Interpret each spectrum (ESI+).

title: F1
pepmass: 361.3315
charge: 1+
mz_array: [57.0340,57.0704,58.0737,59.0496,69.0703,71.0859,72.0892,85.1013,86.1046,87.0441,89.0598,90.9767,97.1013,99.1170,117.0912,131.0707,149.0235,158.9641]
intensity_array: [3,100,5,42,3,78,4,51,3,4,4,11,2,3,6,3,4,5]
ann: [null,"C4H9+",null,"C3H7O+",null,"C5H11+",null,"C6H13+",null,"C4H7O2+",null,null,null,null,"C6H13O2+",null,null,null]
Ion formula C21H45O4+; adduct and structure open. Confidence 1.00. RT 7.0 min.

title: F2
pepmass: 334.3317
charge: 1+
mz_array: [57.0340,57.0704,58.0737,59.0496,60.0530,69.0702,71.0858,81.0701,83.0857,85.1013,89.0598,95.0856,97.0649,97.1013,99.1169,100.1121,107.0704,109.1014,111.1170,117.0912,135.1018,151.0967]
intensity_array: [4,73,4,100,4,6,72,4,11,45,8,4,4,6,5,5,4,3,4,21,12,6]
ann: [null,"C4H9+",null,"C3H7O+",null,"C5H9+","C5H11+",null,"C6H11+","C6H13+",null,"C7H11+","C6H9O+","C7H13+","C7H15+",null,"C4H11O3+",null,null,"C6H13O2+","C6H15O3+",null]
C19H44NO3+; most likely C19H40O3 as [M+NH4]+. No structure assigned. Confidence 0.95. RT 7.1 min.

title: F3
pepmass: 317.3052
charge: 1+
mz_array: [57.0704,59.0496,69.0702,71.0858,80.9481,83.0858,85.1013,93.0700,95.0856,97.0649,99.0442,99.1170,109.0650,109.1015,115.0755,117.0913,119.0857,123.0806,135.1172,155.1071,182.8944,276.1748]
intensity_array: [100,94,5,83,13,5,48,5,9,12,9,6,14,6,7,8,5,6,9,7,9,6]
ann: ["C4H9+","C3H7O+","C5H9+","C5H11+",null,"C6H11+","C6H13+","C7H9+","C7H11+","C6H9O+",null,"C7H15+",null,"C8H13+","C6H11O2+","C6H13O2+",null,null,"C10H15+",null,null,null]
C19H41O3+; most likely C19H40O3 as [M+H]+. No structure assigned. Confidence 0.97. RT 7.1 min.

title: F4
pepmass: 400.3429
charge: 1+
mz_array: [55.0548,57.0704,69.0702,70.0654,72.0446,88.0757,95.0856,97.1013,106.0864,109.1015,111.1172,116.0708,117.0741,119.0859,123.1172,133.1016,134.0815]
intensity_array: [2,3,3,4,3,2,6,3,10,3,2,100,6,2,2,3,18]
ann: ["C4H7+","C4H9+","C5H9+",null,"C3H6NO+","C4H10NO+","C7H11+","C7H13+",null,"C8H13+","C8H15+","C5H10NO2+",null,"C9H11+","C9H15+","C10H13+","C5H12NO3+"]
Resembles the [M+H]+ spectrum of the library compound (CCCCCCCCCCCCCCCCCC(=O)NC(C(=O)O)C(C)C, m/z 384.3472); the precursor differs by +O. So [M+H]+ of C23H45NO4. The link is tentative. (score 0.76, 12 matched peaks). RT 7.2 min.

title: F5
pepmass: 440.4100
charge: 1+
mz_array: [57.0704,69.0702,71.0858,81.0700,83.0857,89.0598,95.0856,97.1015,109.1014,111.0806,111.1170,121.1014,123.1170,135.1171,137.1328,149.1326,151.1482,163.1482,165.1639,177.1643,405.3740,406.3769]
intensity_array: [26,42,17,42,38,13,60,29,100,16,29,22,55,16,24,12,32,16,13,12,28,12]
ann: ["C4H9+","C5H9+","C5H11+","C6H9+","C6H11+",null,"C7H11+","C7H13+","C8H13+","C7H11O+","C8H15+",null,"C9H15+","C10H15+","C10H17+","C11H17+","C11H19+","C12H19+","C12H21+","C13H21+","C27H49O2+ loss of H2O + NH3",null]
Ion formula C27H54NO3+; adduct and structure open. Confidence 0.98. RT 7.2 min.

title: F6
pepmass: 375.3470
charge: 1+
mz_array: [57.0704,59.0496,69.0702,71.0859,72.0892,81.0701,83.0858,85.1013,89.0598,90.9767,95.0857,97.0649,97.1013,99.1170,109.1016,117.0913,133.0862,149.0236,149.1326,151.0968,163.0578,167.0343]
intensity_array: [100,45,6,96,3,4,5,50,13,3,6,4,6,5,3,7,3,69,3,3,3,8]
ann: ["C4H9+","C3H7O+","C5H9+","C5H11+",null,"C6H9+","C6H11+","C6H13+",null,null,"C7H11+","C6H9O+","C7H13+","C7H15+",null,"C6H13O2+",null,null,null,null,null,null]
C22H47O4+; most likely C22H46O4 as [M+H]+. No structure assigned. Confidence 0.95. RT 7.3 min.
Possible structures for C22H46O4 [M+H]+ (probability): 2-[2-[2-(11-methyldodecoxy)propoxy]propoxy]propan-1-ol, CC(C)CCCCCCCCCCOC(C)COC(C)COC(C)CO: 0.09; CCCCCCCCCCCCCOCC(C)OCC(C)OCC(C)O (in silico): 0.07; other: 0.84

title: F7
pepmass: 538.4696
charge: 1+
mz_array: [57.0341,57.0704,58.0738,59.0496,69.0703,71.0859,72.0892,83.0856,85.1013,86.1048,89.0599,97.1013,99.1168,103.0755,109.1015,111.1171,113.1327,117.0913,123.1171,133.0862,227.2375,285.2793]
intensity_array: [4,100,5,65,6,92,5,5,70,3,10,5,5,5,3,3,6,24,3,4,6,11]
ann: [null,"C4H9+",null,"C3H7O+","C5H9+","C5H11+",null,"C6H11+","C6H13+",null,null,"C7H13+","C7H15+","C5H11O2+",null,null,"C8H17+","C6H13O2+",null,null,"C15H31O+","C18H37O2+"]
C29H64NO7+; most likely C29H60O7 as [M+NH4]+. No structure assigned. Class: Organooxygen compounds. Confidence 0.90. RT 7.4 min.
Possible structures for C29H60O7 [M+NH4]+ (probability): CCCCCCCCCCCCCOCC(C)OCC(C)OCC(C)OCC(C)OCCOCCO: 0.25; CCCCCCCCCCCCCCOCC(C)OCC(C)OCC(C)OCCOCCOCCO: 0.04; CCCCCCCCCCCCCCCOCC(C)OCC(C)OCCOCCOCCOCCO: 0.03; other: 0.68

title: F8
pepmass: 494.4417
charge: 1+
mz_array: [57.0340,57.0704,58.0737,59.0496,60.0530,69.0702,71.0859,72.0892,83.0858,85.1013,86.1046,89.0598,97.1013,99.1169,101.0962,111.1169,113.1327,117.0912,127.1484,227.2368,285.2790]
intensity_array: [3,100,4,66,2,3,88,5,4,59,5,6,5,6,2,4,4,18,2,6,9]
ann: [null,"C4H9+",null,"C3H7O+",null,null,"C5H11+",null,null,"C6H13+",null,null,"C7H13+","C7H15+",null,null,null,"C6H13O2+",null,"C15H31O+",null]
C27H60NO6+; most likely C27H56O6 as [M+NH4]+. No structure assigned. Confidence 0.99. RT 7.4 min.
Possible structures for C27H56O6 [M+NH4]+ (probability): CCCCCCCCCCCCOCC(C)OCC(C)OCC(C)OCC(C)OCC(C)O (in silico): 0.19; CCCCCCCCCCCCOC(C)COC(C)COC(C)COC(C)COC(C)CO: 0.12; other: 0.69

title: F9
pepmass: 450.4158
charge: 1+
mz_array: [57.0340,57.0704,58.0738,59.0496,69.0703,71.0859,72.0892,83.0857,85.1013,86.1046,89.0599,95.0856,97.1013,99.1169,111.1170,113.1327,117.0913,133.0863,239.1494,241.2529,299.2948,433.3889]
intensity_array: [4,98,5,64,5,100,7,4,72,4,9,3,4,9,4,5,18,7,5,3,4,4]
ann: [null,"C4H9+",null,"C3H7O+","C5H9+","C5H11+",null,null,"C6H13+",null,null,null,"C7H13+","C7H15+","C8H15+","C8H17+","C6H13O2+",null,null,null,null,null]
C25H56NO5+; most likely C25H52O5 as [M+NH4]+. No structure assigned. Confidence 0.93. RT 7.5 min.
Possible structures for C25H52O5 [M+NH4]+ (probability): CCCCCCCCCCCCCOCC(C)OCC(C)OCC(C)OCC(C)O (in silico): 0.19; other: 0.81

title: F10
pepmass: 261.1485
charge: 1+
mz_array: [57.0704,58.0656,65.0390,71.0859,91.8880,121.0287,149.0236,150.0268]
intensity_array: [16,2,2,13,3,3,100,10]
ann: ["C4H9+",null,null,"C5H11+",null,null,"C8H5O3+",null]
Ion formula C16H21O3+; adduct and structure open. Confidence 1.00. RT 7.5 min.

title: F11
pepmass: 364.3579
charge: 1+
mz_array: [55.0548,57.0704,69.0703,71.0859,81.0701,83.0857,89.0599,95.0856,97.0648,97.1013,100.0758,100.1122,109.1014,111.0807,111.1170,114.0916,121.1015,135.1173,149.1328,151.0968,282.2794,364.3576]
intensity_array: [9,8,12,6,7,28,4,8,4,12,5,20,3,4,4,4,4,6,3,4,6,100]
ann: ["C4H7+","C4H9+","C5H9+","C5H11+","C6H9+","C6H11+",null,"C7H11+","C6H9O+","C7H13+","C5H10NO+","C6H14N+","C8H13+","C7H11O+","C8H15+","C6H12NO+",null,"C10H15+","C11H17+",null,"C18H36NO+ loss of C6H10","C24H46NO+ (precursor)"]
C24H46NO+; most likely C24H45NO as [M+H]+. No structure assigned. Confidence 0.71. RT 7.5 min.

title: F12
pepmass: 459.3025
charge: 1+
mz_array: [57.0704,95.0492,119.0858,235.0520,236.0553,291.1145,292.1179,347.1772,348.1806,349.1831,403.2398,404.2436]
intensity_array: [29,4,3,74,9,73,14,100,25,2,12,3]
ann: ["C4H9+",null,null,"C12H12O3P+",null,"C16H20O3P+",null,"C20H28O3P+",null,null,"C24H36O3P+ loss of C4H8",null]
C28H44O3P+; most likely C28H43O3P as [M+H]+. No structure assigned. Confidence 0.91. RT 7.5 min.
Possible structures for C28H43O3P [M+H]+ (probability): bis(2,4-ditert-butylphenyl) hydrogen phosphite, CC(C)(C)c1ccc(OP(O)Oc2ccc(C(C)(C)C)cc2C(C)(C)C)c(C(C)(C)C)c1: 0.49; bis(3,5-ditert-butylphenyl) hydrogen phosphite, CC(C)(C)c1cc(OP(O)Oc2cc(C(C)(C)C)cc(C(C)(C)C)c2)cc(C(C)(C)C)c1: 0.03; bis(3,4-ditert-butylphenyl) hydrogen phosphite, CC(C)(C)c1ccc(OP(O)Oc2ccc(C(C)(C)C)c(C(C)(C)C)c2)cc1C(C)(C)C: 0.03; other: 0.45

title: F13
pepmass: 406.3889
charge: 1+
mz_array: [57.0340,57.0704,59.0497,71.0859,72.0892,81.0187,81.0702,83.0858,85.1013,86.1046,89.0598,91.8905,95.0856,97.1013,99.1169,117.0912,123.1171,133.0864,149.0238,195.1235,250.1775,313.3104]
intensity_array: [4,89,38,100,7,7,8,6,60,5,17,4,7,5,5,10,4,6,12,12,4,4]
ann: ["C3H5O+","C4H9+","C3H7O+","C5H11+",null,"CH5O4+","C6H9+","C6H11+","C6H13+",null,null,null,"C7H11+","C7H13+","C7H15+","C6H13O2+","C9H15+",null,null,null,null,null]
C23H52NO4+; most likely C23H48O4 as [M+NH4]+. No structure assigned. Confidence 0.94. RT 7.5 min.
Possible structures for C23H48O4 [M+NH4]+ (probability): CCCCCCCCCCCCCCOCC(C)OCC(C)OCC(C)O: 0.48; 2-[2-(2-tetradecoxypropoxy)propoxy]propan-1-ol, CCCCCCCCCCCCCCOC(C)COC(C)COC(C)CO: 0.04; other: 0.48

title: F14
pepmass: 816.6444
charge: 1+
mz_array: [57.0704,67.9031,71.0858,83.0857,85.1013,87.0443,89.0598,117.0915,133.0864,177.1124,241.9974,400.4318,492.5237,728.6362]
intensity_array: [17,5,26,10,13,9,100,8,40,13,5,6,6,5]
ann: ["C4H9+",null,"C5H11+","C6H11+","C6H13+","C4H7O2+","C4H9O2+","C6H13O2+","C6H13O3+","C8H17O4+",null,null,null,null]
C42H90NO13+; most likely C42H86O13 as [M+NH4]+. No structure assigned. Confidence 0.96. RT 7.6 min.
Possible structures for C42H86O13 [M+NH4]+ (probability): CCCCCCCCCCCCCCCCCCOCCOCCOCCOCCOCCOCCOCCOCCOCCOCCOCCOCCO: 0.49; other: 0.51

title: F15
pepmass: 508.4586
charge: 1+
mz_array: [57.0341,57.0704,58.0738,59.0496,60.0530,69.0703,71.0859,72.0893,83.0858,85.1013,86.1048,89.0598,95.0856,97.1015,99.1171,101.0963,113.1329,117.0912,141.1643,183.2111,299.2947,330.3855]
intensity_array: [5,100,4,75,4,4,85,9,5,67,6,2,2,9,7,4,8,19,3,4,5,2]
ann: ["C3H5O+","C4H9+",null,"C3H7O+",null,null,"C5H11+",null,"C6H11+","C6H13+",null,null,null,"C7H13+","C7H15+","C6H13O+","C8H17+","C6H13O2+",null,"C13H27+",null,null]
C28H62NO6+; most likely C28H58O6 as [M+NH4]+. No structure assigned. Confidence 0.92. RT 7.6 min.
Possible structures for C28H58O6 [M+NH4]+ (probability): CCCCCCCCCCCCCOCC(C)OCC(C)OCC(C)OCC(C)OCC(C)O (in silico): 0.09; CCCCCCCCCCCCCCCCOCC(C)OCC(C)OCCOCCOCCO (in silico): 0.04; other: 0.87

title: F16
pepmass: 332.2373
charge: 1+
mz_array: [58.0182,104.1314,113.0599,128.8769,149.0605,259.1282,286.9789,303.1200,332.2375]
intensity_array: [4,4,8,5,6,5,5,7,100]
Unknown. RT 7.7 min.

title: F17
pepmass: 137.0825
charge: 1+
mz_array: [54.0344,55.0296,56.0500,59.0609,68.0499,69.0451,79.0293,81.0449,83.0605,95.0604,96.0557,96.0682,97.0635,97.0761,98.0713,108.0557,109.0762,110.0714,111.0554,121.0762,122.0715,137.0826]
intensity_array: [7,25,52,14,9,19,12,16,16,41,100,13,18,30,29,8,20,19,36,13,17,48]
ann: ["C3H4N+ loss of C3H5N3","C2H3N2+ loss of C4H6N2","C3H6N+ loss of C3H3N3","C2H7N2+ loss of C4H2N2","C4H6N+ loss of C2H3N3","C3H5N2+ loss of C3H4N2","C4H3N2+ loss of C2H6N2","C4H5N2+ loss of C2H4N2","C4H7N2+ loss of C2H2N2","C5H7N2+ loss of CH2N2","C4H6N3+ loss of C2H3N",null,null,"C5H9N2+ loss of CN2","C4H8N3+ loss of C2HN","C5H6N3+ loss of CH3N",null,"C5H8N3+ loss of HCN",null,null,null,"C6H9N4+ (precursor)"]
Ion formula C6H9N4+; adduct and structure open. Confidence 0.96. RT 7.7 min.

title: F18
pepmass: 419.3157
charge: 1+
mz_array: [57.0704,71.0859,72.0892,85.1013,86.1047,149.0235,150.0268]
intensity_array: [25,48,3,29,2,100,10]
ann: ["C4H9+","C5H11+",null,"C6H13+",null,"C8H5O3+",null]
Formula only (level 4): C26H42O4, [M+H]+. RT 7.8 min.

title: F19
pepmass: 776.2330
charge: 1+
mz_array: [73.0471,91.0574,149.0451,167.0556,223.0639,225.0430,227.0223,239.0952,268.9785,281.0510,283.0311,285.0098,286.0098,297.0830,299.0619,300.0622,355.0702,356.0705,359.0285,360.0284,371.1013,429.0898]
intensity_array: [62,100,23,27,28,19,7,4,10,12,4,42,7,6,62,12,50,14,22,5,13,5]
No annotation. RT 7.9 min.

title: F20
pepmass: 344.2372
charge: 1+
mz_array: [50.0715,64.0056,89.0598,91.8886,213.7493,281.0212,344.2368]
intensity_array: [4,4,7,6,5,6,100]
Not annotated. RT 7.9 min.

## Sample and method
Instrument: Q Exactive
Study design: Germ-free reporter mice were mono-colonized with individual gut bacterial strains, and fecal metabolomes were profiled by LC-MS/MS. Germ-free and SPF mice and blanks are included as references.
Run type: blank
Project: Mono-Colonized GF Reporter Mice
